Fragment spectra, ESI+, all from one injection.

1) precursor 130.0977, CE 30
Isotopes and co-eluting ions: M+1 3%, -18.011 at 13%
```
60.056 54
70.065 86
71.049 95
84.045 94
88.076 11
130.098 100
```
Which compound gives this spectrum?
The ion is C5H12N3O+. Possibly formed in the source. It comes off at 564 s.

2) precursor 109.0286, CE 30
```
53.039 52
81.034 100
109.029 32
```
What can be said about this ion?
The ion is C6H5O2+. It comes off at 565 s.

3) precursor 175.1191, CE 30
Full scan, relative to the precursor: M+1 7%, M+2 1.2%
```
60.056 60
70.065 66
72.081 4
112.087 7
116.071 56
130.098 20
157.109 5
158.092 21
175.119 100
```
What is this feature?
[M+H]+ of Arginine (C6H14N4O2); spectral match. NC(N)=NCCCC(N)C(=O)O. Belongs to Organic acids and derivatives > Carboxylic acids and derivatives. It comes off at 566 s.

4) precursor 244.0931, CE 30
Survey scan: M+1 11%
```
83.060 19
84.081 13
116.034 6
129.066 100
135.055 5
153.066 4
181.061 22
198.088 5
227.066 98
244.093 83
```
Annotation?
Ion C9H14N3O5+, likely [M+H]+ of C9H13N3O5; structure open. It comes off at 568 s.
Candidates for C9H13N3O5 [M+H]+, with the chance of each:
- gamma-Glutamyl-beta-cyanoalanine, N#CCC(NC(=O)CCC(N)C(=O)O)C(=O)O: 0.06
- N#CCCC(NC(=O)CC(N)C(=O)O)C(=O)O (in silico): 0.06
- other: 0.88

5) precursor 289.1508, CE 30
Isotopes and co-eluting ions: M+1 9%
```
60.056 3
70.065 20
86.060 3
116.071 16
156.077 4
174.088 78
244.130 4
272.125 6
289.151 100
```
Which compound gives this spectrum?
Ion C11H21N4O5+, likely [M+H]+ of C11H20N4O5; structure open. Class: Carboxylic acids and derivatives. It comes off at 571 s.
Candidates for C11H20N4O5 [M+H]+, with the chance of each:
- NC(CCCN=C1NC(=O)C(CC(O)CO)N1)C(=O)O: 0.48
- CC1(C(O)CO)NC(=NCCCC(N)C(=O)O)NC1=O: 0.06
- other: 0.46

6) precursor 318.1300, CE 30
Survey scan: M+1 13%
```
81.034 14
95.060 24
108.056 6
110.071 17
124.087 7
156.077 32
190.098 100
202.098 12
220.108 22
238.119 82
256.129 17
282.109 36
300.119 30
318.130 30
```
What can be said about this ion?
Ion C12H20N3O7+, likely [M+H]+ of C12H19N3O7; structure open. Class: Carboxylic acids and derivatives. It comes off at 576 s.
Candidates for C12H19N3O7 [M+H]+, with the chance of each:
- <small>D</small>-Fructose-<small>L</small>-histidine, O=C(O)C(Cc1cnc[nH]1)NCC(=O)C(O)C(O)C(O)CO: 0.20
- N-(1-Deoxy-1-fructosyl)histidine, O=C(O)C(Cc1c[nH]cn1)NCC1(O)OC(CO)C(O)C1O: 0.12
- O=C(O)C(Cc1cnc[nH]1)NCC1(O)OCC(O)C(O)C1O: 0.05
- other: 0.63

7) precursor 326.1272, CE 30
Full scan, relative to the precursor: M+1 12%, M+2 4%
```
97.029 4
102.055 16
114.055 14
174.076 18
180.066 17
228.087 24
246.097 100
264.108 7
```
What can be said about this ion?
The ion is C12H24NO7S+. It comes off at 576 s.

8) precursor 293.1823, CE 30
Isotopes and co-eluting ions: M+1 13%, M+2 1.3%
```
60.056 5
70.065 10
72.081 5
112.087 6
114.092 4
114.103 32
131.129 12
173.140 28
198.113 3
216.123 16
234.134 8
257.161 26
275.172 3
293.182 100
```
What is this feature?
Ion C11H25N4O5+, likely [M+H]+ of C11H24N4O5; structure open. Class: Organooxygen compounds. It comes off at 577 s.
Candidates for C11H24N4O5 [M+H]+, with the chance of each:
- NC(N)=NCCCCNCC(=O)C(O)C(O)C(O)CO (in silico): 0.10
- NC(N)=NCCCCNC(C=O)C(O)C(O)C(O)CO (in silico): 0.05
- NC(N)=NCCCCNCC1(O)OCC(O)C(O)C1O (in silico): 0.03
- other: 0.82

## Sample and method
Source: Arabidopsis thaliana
MS platform: Thermo Q Exactive HF hybrid Orbitrap
Method: HILIC amide, positive mode
Material: plant tissue
Project: Arabidopsis Nit1 knockout metabolomics
